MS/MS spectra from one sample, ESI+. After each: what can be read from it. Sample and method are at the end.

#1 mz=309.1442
top (50-100%)	309.145 [precursor], 246.113 [C14H16NO3+ loss of CH5NO2], 292.118 [C15H18NO5+ loss of NH3]
high (15-50%)	291.133, 218.118 [C13H16NO2+ loss of C2H5NO3], 277.119 [C14H17N2O4+ loss of CH4O]
mid (4-15%)	274.107, 264.124 [C14H18NO4+ loss of CH3NO], 203.106, 147.117 [C11H15+], 263.136, 175.112 [C12H15O+], 245.119, 201.091 [C13H13O2+], 157.101 [C12H13+], 249.123, 175.075 [C11H11O2+], 291.173, 124.076 [C7H10NO+], 204.102 [C12H14NO2+], 277.154, 145.101 [C11H13+], 119.086 [C9H11+], 173.096 [C12H13O+], 189.090, 185.096 [C13H13O+], 203.069, 217.123 [C14H17O2+ loss of CH4N2O3], 231.102 [C14H15O3+ loss of CH6N2O2], 161.096 [C11H13O+], 220.134 [C13H18NO2+ loss of C2H3NO3], 159.117 [C12H15+], 133.101 [C10H13+], 273.115, 138.055 [C7H8NO2+], 232.096 [C13H14NO3+ loss of C2H7NO2]
Call: Composition C15H21N2O5+; not identified further. Observed at 3.8 min.

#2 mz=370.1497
top (50-100%)	335.113 [C17H19O7+ loss of H2O + NH3], 353.125 [C17H21O8+ loss of NH3]
high (15-50%)	181.050 [C9H9O4+], 289.107 [C16H17O5+ loss of CH7NO3], 335.150, 317.139, 307.119 [C16H19O6+ loss of CH5NO2], 370.151 [precursor], 352.141 [C17H22NO7+ loss of H2O], 317.103 [C17H17O6+ loss of 2 H2O + NH3], 179.034 [C9H7O4+], 155.034 [C7H7O4+], 353.162, 289.144, 261.113 [C15H17O4+], 239.055 [C11H11O6+], 245.117 [C15H17O3+], 271.134, 215.107 [C14H15O2+], 229.089, 275.093 [C15H15O5+ loss of C2H9NO3], 338.124 [C16H20NO7+ loss of CH4O], 139.039 [C7H7O3+], 243.104, 153.055 [C8H9O3+], 292.119 [C15H18NO5+ loss of C2H6O3], 121.029 [C7H5O2+], 195.065 [C10H11O4+], 271.097 [C16H15O4+ loss of CH9NO4], 334.131, 299.129, 217.122 [C14H17O2+], 320.114 [C16H18NO6+ loss of CH6O2], 306.137, 213.074, 147.065 [C6H11O4+]
Call: Composition C17H24NO8+; not identified further. Observed at 3.8 min.

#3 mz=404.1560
top (50-100%)	369.118 [C17H21O9+ loss of H2O + NH3], 323.113 [C16H19O7+ loss of CH7NO3], 351.107 [C17H19O8+ loss of 2 H2O + NH3], 351.145, 341.123 [C16H21O8+ loss of CH5NO2], 309.097 [C15H17O7+ loss of C2H9NO3], 305.102 [C16H17O6+ loss of CH9NO4]
high (15-50%)	277.107 [C15H17O5+], 263.092 [C14H15O5+], 291.087 [C15H15O6+], 333.134, 337.092 [C16H17O8+ loss of CH9NO2], 369.156, 305.139, 295.118 [C15H19O6+], 235.096 [C13H15O4+], 245.081 [C14H13O4+], 231.102 [C14H15O3+], 387.119, 355.101, 217.086 [C13H13O3+], 281.103 [C14H17O6+], 189.091 [C12H13O2+], 386.168, 333.097 [C17H17O7+ loss of H9NO3], 291.123 [C16H19O5+], 259.097 [C15H15O4+], 219.102 [C13H15O3+], 249.075, 261.113 [C15H17O4+], 287.128, 319.081 [C16H15O7+ loss of CH11NO3], 221.080, 323.149, 327.108 [C15H19O8+ loss of C2H7NO2], 215.107 [C14H15O2+]
Call: Ion C17H26NO10+, likely [M+NH4]+ of C17H22O10; structure open. Observed at 3.9 min.

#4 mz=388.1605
top (50-100%)	353.123 [C17H21O8+ loss of H2O + NH3], 335.113 [C17H19O7+ loss of 2 H2O + NH3], 307.118 [C16H19O6+ loss of CH7NO3], 325.129 [C16H21O7+ loss of CH5NO2]
high (15-50%)	289.107 [C16H17O5+ loss of CH9NO4], 293.102 [C15H17O6+ loss of C2H9NO3], 371.132, 275.092 [C15H15O5+], 261.113 [C15H17O4+], 247.096 [C14H15O4+], 335.150, 371.045, 353.160, 219.101 [C13H15O3+], 317.102 [C17H17O6+ loss of H9NO3], 205.086 [C12H13O3+], 321.097 [C16H17O7+ loss of CH9NO2], 289.144, 311.111, 339.107 [C16H19O8+ loss of CH7NO], 317.139, 245.116, 201.091 [C13H13O2+], 243.101 [C15H15O3+], 279.123 [C15H19O5+], 265.108 [C14H17O5+], 229.087 [C14H13O3+], 231.102 [C14H15O3+], 233.116, 307.154, 215.107 [C14H15O2+], 189.091 [C12H13O2+], 307.081 [C15H15O7+ loss of C2H11NO2], 191.106 [C12H15O2+], 233.081, 177.091 [C11H13O2+]
Call: Ion C17H26NO9+, likely [M+NH4]+ of C17H22O9; structure open. Class: Prenol lipids. Observed at 3.9 min.

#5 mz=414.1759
top (50-100%)	379.139 [C19H23O8+ loss of H2O + NH3], 361.129 [C19H21O7+ loss of 2 H2O + NH3], 333.134 [C18H21O6+ loss of CH7NO3], 397.151 [C19H25O9+ loss of NH3], 315.123 [C18H19O5+ loss of CH9NO4]
high (15-50%)	379.101, 351.145 [C18H23O7+ loss of CH5NO2], 414.180 [precursor], 287.128 [C17H19O4+], 273.112 [C16H17O4+], 319.118 [C17H19O6+ loss of C2H9NO3], 333.097 [C17H17O7+ loss of C2H11NO2], 343.118 [C19H19O6+ loss of H9NO3], 301.108 [C17H17O5+], 351.107 [C17H19O8+ loss of C2H9NO], 397.112, 269.118 [C17H17O3+], 361.091, 213.091 [C14H13O2+], 337.130 [C17H21O7+ loss of C2H7NO2], 227.107 [C15H15O2+], 305.102 [C16H17O6+], 347.114 [C18H19O7+ loss of CH9NO2], 101.060 [C5H9O2+], 259.097, 287.092 [C16H15O5+], 271.134 [C17H19O3+], 255.101 [C16H15O3+], 305.139 [C17H21O5+], 231.100, 169.050 [C8H9O4+], 229.122 [C15H17O2+], 111.044 [C6H7O2+], 365.126, 319.081 [C16H15O7+ loss of C3H13NO2], 241.122 [C16H17O2+]
Call: Ion C19H28NO9+, likely [M+NH4]+ of C19H24O9; structure open. Observed at 3.9 min.

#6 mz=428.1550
top (50-100%)	393.118 [C19H21O9+ loss of H2O + NH3], 347.113 [C18H19O7+ loss of CH7NO3], 375.145, 393.156, 411.121, 365.122
high (15-50%)	375.107, 329.139, 347.150, 357.134, 301.107 [C17H17O5+], 329.102 [C18H17O6+ loss of CH9NO4], 243.102 [C15H15O3+], 319.118 [C17H19O6+], 333.097 [C17H17O7+ loss of C2H9NO3], 273.113 [C16H17O4+], 411.171, 315.086 [C17H15O6+], 287.128 [C17H19O4+], 287.092 [C16H15O5+], 259.097 [C15H15O4+], 301.144 [C18H21O4+], 315.123 [C18H19O5+], 257.117 [C16H17O3+], 227.107 [C15H15O2+], 215.107 [C14H15O2+], 305.102 [C16H17O6+], 269.118 [C17H17O3+], 379.100, 231.102 [C14H15O3+], 283.133 [C18H19O3+], 333.134 [C18H21O6+ loss of CH5NO4], 365.167, 241.122 [C16H17O2+], 311.128, 255.102 [C16H15O3+]
Call: Ion C19H26NO10+, likely [M+NH4]+ of C19H22O10; structure open. Observed at 3.9 min.

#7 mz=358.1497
top (50-100%)	323.114 [C16H19O7+ loss of H2O + NH3], 341.125 [C16H21O8+ loss of NH3], 295.118 [C15H19O6+ loss of CH5NO2], 277.108 [C15H17O5+ loss of CH7NO3], 305.103 [C16H17O6+ loss of 2 H2O + NH3]
high (15-50%)	323.150, 217.086 [C13H13O3+], 305.139, 231.102 [C14H15O3+], 263.093 [C14H15O5+ loss of C2H9NO3], 259.097 [C15H15O4+ loss of CH9NO4], 148.112, 249.112 [C14H17O4+], 189.091 [C12H13O2+], 235.096 [C13H15O4+], 281.104 [C14H17O6+ loss of C2H7NO2], 203.107 [C13H15O2+], 259.133, 277.144, 245.081 [C14H13O4+], 309.099, 103.076 [C5H11O2+], 191.107 [C12H15O2+], 161.096 [C11H13O+], 341.160
mid (4-15%)	175.075 [C11H11O2+], 233.118 [C14H17O3+], 89.060 [C4H9O2+], 187.112 [C13H15O+], 173.096 [C12H13O+], 326.124 [C15H20NO7+ loss of CH4O], 145.101 [C11H13+], 291.087 [C15H15O6+ loss of CH9NO2], 287.129, 340.142, 287.093 [C16H15O5+ loss of H9NO3]
Call: Composition C16H24NO8+; not identified further. Observed at 3.9 min.

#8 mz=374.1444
top (50-100%)	339.108 [C16H19O8+ loss of H2O + NH3], 311.113 [C15H19O7+ loss of CH5NO2], 339.144, 293.103 [C15H17O6+ loss of CH7NO3], 321.134, 321.097 [C16H17O7+ loss of 2 H2O + NH3]
high (15-50%)	357.118 [C16H21O9+ loss of NH3], 293.138, 247.097 [C14H15O4+], 279.087 [C14H15O6+ loss of C2H9NO3], 233.081 [C13H13O4+], 275.128, 265.108 [C14H17O5+], 303.124, 205.086 [C12H13O3+], 275.092 [C15H15O5+ loss of CH9NO4], 261.112 [C15H17O4+], 357.153, 233.117 [C14H17O3+], 307.082 [C15H15O7+ loss of CH9NO2], 297.098 [C14H17O7+ loss of C2H7NO2], 251.091 [C13H15O5+], 219.101, 261.076 [C14H13O5+], 189.091 [C12H13O2+], 201.091 [C13H13O2+], 325.092 [C15H17O8+ loss of CH7NO], 215.107 [C14H15O2+], 279.123 [C15H19O5+ loss of CH5NO4], 217.087 [C13H13O3+], 311.148, 191.070 [C11H11O3+], 173.096 [C12H13O+], 257.117, 177.091 [C11H13O2+], 159.081 [C11H11O+]
Call: Ion C16H24NO9+, likely [M+NH4]+ of C16H20O9; structure open. Observed at 3.9 min.

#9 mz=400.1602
top (50-100%)	365.124 [C18H21O8+ loss of H2O + NH3], 347.113 [C18H19O7+ loss of 2 H2O + NH3], 319.118 [C17H19O6+ loss of CH7NO3], 383.132, 337.129 [C17H21O7+ loss of CH5NO2]
high (15-50%)	301.107 [C17H17O5+ loss of CH9NO4], 365.161, 347.150, 273.112 [C16H17O4+], 259.097 [C15H15O4+], 305.103 [C16H17O6+ loss of C2H9NO3], 301.144, 287.092 [C16H15O5+], 291.123 [C16H19O5+], 319.155, 351.109 [C17H19O8+ loss of CH7NO], 329.139, 231.101 [C14H15O3+], 400.161 [precursor], 245.118 [C15H17O3+], 329.102 [C18H17O6+ loss of H9NO3], 323.114 [C16H19O7+ loss of C2H7NO2], 215.107 [C14H15O2+], 227.107 [C15H15O2+], 277.108 [C15H17O5+], 213.092 [C14H13O2+], 333.097 [C17H17O7+ loss of CH9NO2], 217.086 [C13H13O3+], 229.122 [C15H17O2+], 259.133 [C16H19O3+], 257.118 [C16H17O3+], 275.128 [C16H19O4+], 203.107 [C13H15O2+], 382.149
mid (4-15%)	173.096 [C12H13O+], 201.091 [C13H13O2+]
Call: Ion C18H26NO9+, likely [M+NH4]+ of C18H22O9; structure open. Observed at 3.9 min.

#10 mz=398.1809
top (50-100%)	363.145 [C19H23O7+ loss of H2O + NH3], 381.157 [C19H25O8+ loss of NH3], 363.108, 398.181 [precursor], 345.134 [C19H21O6+ loss of 2 H2O + NH3], 317.139 [C18H21O5+ loss of CH7NO3], 381.119
high (15-50%)	335.113 [C17H19O7+ loss of C2H9NO], 380.130, 317.103 [C17H17O6+ loss of C2H11NO2], 299.128 [C18H19O4+ loss of CH9NO4], 345.097, 335.150 [C18H23O6+ loss of CH5NO2], 320.115 [C16H18NO6+ loss of C3H10O2], 289.108 [C16H17O5+], 243.102, 327.124 [C19H19O5+ loss of H9NO3], 366.115, 303.123 [C17H19O5+ loss of C2H9NO3], 380.181, 231.102 [C14H15O3+], 271.134 [C17H19O3+], 299.092 [C17H15O5+ loss of C2H13NO3], 257.118 [C16H17O3+], 229.122, 334.131, 348.110, 185.097 [C13H13O+], 362.120, 285.113 [C17H17O4+], 273.113 [C16H17O4+], 227.107, 173.097 [C12H13O+], 271.098 [C16H15O4+], 245.117, 275.091
Call: Composition C19H28NO8+; not identified further. Observed at 3.9 min.

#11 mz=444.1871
top (50-100%)	409.151 [C20H25O9+ loss of H2O + NH3], 391.139 [C20H23O8+ loss of 2 H2O + NH3], 345.134 [C19H21O6+ loss of CH9NO4], 363.144 [C19H23O7+ loss of CH7NO3], 409.111
high (15-50%)	373.129 [C20H21O7+ loss of H9NO3], 363.106, 331.118 [C18H19O6+], 303.123 [C17H19O5+], 381.111, 391.100, 381.162, 285.113 [C17H17O4+], 299.129 [C18H19O4+], 327.123 [C19H19O5+], 317.103 [C17H17O6+], 427.169, 317.139 [C18H21O5+], 349.129 [C18H21O7+ loss of C2H9NO3], 289.108, 345.097 [C18H17O7+ loss of C2H13NO3], 335.113 [C17H19O7+], 215.107 [C14H15O2+], 231.101, 243.102 [C15H15O3+], 359.113 [C19H19O7+ loss of CH11NO3], 227.107 [C15H15O2+], 349.094 [C17H17O8+ loss of C3H13NO2], 257.117, 313.107 [C18H17O5+], 127.039 [C6H7O3+], 173.097 [C12H13O+], 275.091, 201.091 [C13H13O2+], 377.127, 303.087
Call: Ion C20H30NO10+, likely [M+NH4]+ of C20H26O10; structure open. Observed at 3.9 min.

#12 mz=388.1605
top (50-100%)	353.123 [C17H21O8+ loss of H2O + NH3], 371.043, 307.118 [C16H19O6+ loss of CH7NO3], 335.113 [C17H19O7+ loss of 2 H2O + NH3], 325.128 [C16H21O7+ loss of CH5NO2]
high (15-50%)	289.107 [C16H17O5+ loss of CH9NO4], 326.021, 371.132, 293.102 [C15H17O6+ loss of C2H9NO3], 247.097 [C14H15O4+], 261.113 [C15H17O4+], 335.150, 275.092 [C15H15O5+], 321.097 [C16H17O7+ loss of CH9NO2], 126.055, 265.107 [C14H17O5+], 353.161, 317.102 [C17H17O6+ loss of H9NO3], 217.122, 229.086 [C14H13O3+], 339.108 [C16H19O8+ loss of CH7NO], 279.123 [C15H19O5+], 311.113 [C15H19O7+ loss of C2H7NO2], 289.144, 203.106 [C13H15O2+], 317.139, 233.081, 177.091 [C11H13O2+], 219.101, 205.085, 215.106 [C14H15O2+], 201.091 [C13H13O2+], 233.117 [C14H17O3+], 243.102 [C15H15O3+], 189.091 [C12H13O2+], 229.122
Call: Composition C17H26NO9+; not identified further. Class: Prenol lipids. Observed at 4.0 min.

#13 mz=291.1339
top (50-100%)	291.134 [precursor], 245.129 [C14H17N2O2+ loss of CH2O2]
high (15-50%)	124.076 [C7H10NO+], 273.124 [C15H17N2O3+ loss of H2O]
mid (4-15%)	274.107 [C15H16NO4+ loss of NH3], 246.113 [C14H16NO3+ loss of CH3NO], 247.145 [C14H19N2O2+ loss of CO2], 200.107 [C13H14NO+ loss of C2H5NO3], 217.100, 231.116, 228.102 [C14H14NO2+ loss of CH5NO2], 259.108 [C14H15N2O3+ loss of CH4O], 259.145, 230.122, 136.076 [C8H10NO+]
low (0-4%)	202.123, 185.096, 229.135, 212.108, 122.060, 157.101, 227.106, 162.091, 96.081, 199.111, 145.102, 203.105, 248.129, 143.086, 215.120, 273.157, 175.112, 146.060, 159.117, 173.096, 171.117
Call: Composition C15H19N2O4+; not identified further. Observed at 4.0 min.

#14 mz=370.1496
top (50-100%)	335.113 [C17H19O7+ loss of H2O + NH3], 353.124 [C17H21O8+ loss of NH3], 335.150, 181.050 [C9H9O4+], 307.119 [C16H19O6+ loss of CH5NO2]
high (15-50%)	289.107 [C16H17O5+ loss of CH7NO3], 370.151 [precursor], 317.139, 317.102 [C17H17O6+ loss of 2 H2O + NH3], 352.141 [C17H22NO7+ loss of H2O], 289.144, 353.161, 261.113 [C15H17O4+], 338.126, 271.097 [C16H15O4+ loss of CH9NO4], 275.092 [C15H15O5+ loss of C2H9NO3], 147.066 [C6H11O4+], 243.104, 201.091 [C13H13O2+], 215.107 [C14H15O2+], 271.133, 292.120 [C15H18NO5+ loss of C2H6O3], 229.123 [C15H17O2+], 139.039 [C7H7O3+], 195.065 [C10H11O4+], 334.132, 245.118 [C15H17O3+], 299.129, 229.089, 320.113 [C16H18NO6+ loss of CH6O2], 213.074, 173.096 [C12H13O+], 121.029 [C7H5O2+], 306.135 [C16H20NO5+ loss of CH2O2 + H2O], 293.104, 217.122 [C14H17O2+]
Call: Composition C17H24NO8+; not identified further. Observed at 4.0 min.

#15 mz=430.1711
top (50-100%)	395.133 [C19H23O9+ loss of H2O + NH3], 377.123 [C19H21O8+ loss of 2 H2O + NH3], 349.129 [C18H21O7+ loss of CH7NO3], 331.118 [C18H19O6+ loss of CH9NO4]
high (15-50%)	367.140 [C18H23O8+ loss of CH5NO2], 413.144, 303.123 [C17H19O5+], 289.108 [C16H17O5+], 335.113 [C17H19O7+ loss of C2H9NO3], 317.102 [C17H17O6+], 359.112 [C19H19O7+ loss of H9NO3], 430.171 [precursor], 363.108 [C18H19O8+ loss of CH9NO2], 377.161, 285.113 [C17H17O4+], 321.134 [C17H21O6+], 331.154, 261.112 [C15H17O4+], 271.097 [C16H15O4+], 381.118 [C18H21O9+ loss of CH7NO], 215.107 [C14H15O2+], 359.150, 275.092, 243.102, 353.123 [C17H21O8+ loss of C2H7NO2], 227.107 [C15H15O2+], 247.096, 299.092 [C17H15O5+], 229.087 [C14H13O3+], 345.098 [C18H17O7+ loss of CH11NO3], 257.117 [C16H17O3+], 273.113 [C16H17O4+], 229.122 [C15H17O2+], 313.108 [C18H17O5+], 245.117 [C15H17O3+], 189.091 [C12H13O2+]
Call: Ion C19H28NO10+, likely [M+NH4]+ of C19H24O10; structure open. Observed at 4.0 min.

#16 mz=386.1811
top (50-100%)	351.144 [C18H23O7+ loss of H2O + NH3], 351.107, 333.134 [C18H21O6+ loss of 2 H2O + NH3], 323.113 [C16H19O7+ loss of C2H9NO], 369.118, 305.102 [C16H17O6+ loss of C2H11NO2], 305.139 [C17H21O5+ loss of CH7NO3], 369.156 [C18H25O8+ loss of NH3]
high (15-50%)	287.128 [C17H19O4+ loss of CH9NO4], 333.097, 245.117 [C15H17O3+], 291.087 [C15H15O6+ loss of C3H13NO2], 315.123 [C18H19O5+ loss of H9NO3], 277.108 [C15H17O5+], 323.149 [C17H23O6+ loss of CH5NO2], 259.097 [C15H15O4+], 245.081, 273.113 [C16H17O4+], 227.106 [C15H15O2+], 259.133 [C16H19O3+], 287.092 [C16H15O5+ loss of C2H13NO3], 215.107, 263.092, 231.102, 369.047, 157.101 [C12H13+], 291.124 [C16H19O5+ loss of C2H9NO3], 368.131, 201.091 [C13H13O2+], 217.122 [C14H17O2+], 219.102 [C13H15O3+], 173.096 [C12H13O+], 217.087, 159.081 [C11H11O+], 337.090, 189.090
Call: Ion C18H28NO8+, likely [M+NH4]+ of C18H24O8; structure open. Observed at 4.0 min.

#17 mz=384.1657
top (50-100%)	349.129 [C18H21O7+ loss of H2O + NH3], 367.139 [C18H23O8+ loss of NH3], 384.168 [precursor], 303.123 [C17H19O5+ loss of CH7NO3], 331.118 [C18H19O6+ loss of 2 H2O + NH3]
high (15-50%)	321.134 [C17H21O6+ loss of CH5NO2], 179.034 [C9H7O4+], 131.034 [C5H7O4+], 331.155, 366.156 [C18H24NO7+ loss of H2O], 239.055 [C11H11O6+], 289.108 [C16H17O5+ loss of C2H9NO3], 285.112 [C17H17O4+ loss of CH9NO4], 243.102 [C15H15O3+], 215.107 [C14H15O2+], 257.118 [C16H17O3+], 275.128 [C16H19O4+], 366.119, 349.091, 195.029 [C9H7O5+], 313.107 [C18H17O5+ loss of H9NO3], 261.113 [C15H17O4+], 229.122 [C15H17O2+], 306.098 [C15H16NO6+ loss of C3H10O2], 335.118, 349.166, 241.123 [C16H17O2+], 352.104, 201.091 [C13H13O2+], 307.119 [C16H19O6+ loss of C2H7NO2]
mid (4-15%)	352.143, 199.112 [C14H15O+], 303.159, 271.097 [C16H15O4+], 191.055 [C7H11O6+], 306.134 [C16H20NO5+ loss of C2H6O3]
Call: Composition C18H26NO8+; not identified further. Observed at 4.0 min.

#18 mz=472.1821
top (50-100%)	437.147 [C21H25O10+ loss of H2O + NH3], 419.131, 391.139 [C20H23O8+ loss of CH7NO3], 331.118 [C18H19O6+], 377.124 [C19H21O8+ loss of C2H9NO3]
high (15-50%)	359.113 [C19H19O7+], 472.175, 285.113, 373.128 [C20H21O7+ loss of CH9NO4], 401.118, 409.155, 455.159, 345.134 [C19H21O6+], 405.120 [C20H21O9+ loss of CH9NO2], 313.108 [C18H17O5+], 327.123 [C19H19O5+], 299.128 [C18H19O4+], 271.097, 255.103 [C16H15O3+], 395.136 [C19H23O9+ loss of C2H7NO2], 287.128 [C17H19O4+], 423.132, 355.116, 303.124 [C17H19O5+], 241.123 [C16H17O2+], 355.156, 299.092, 315.123 [C18H19O5+], 363.105, 227.107 [C15H15O2+], 341.103 [C19H17O6+], 269.118, 239.108 [C16H15O2+], 363.146 [C19H23O7+], 243.102 [C15H15O3+], 253.087 [C16H13O3+]
Call: Ion C21H30NO11+, likely [M+NH4]+ of C21H26O11; structure open. Observed at 4.0 min.

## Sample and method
Source given for the study: environmental samples
MS platform: Q Exactive
Preparation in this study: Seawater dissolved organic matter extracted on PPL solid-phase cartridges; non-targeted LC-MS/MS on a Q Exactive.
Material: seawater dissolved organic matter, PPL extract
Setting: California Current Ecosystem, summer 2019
Extract: PPL solid-phase extraction
Project: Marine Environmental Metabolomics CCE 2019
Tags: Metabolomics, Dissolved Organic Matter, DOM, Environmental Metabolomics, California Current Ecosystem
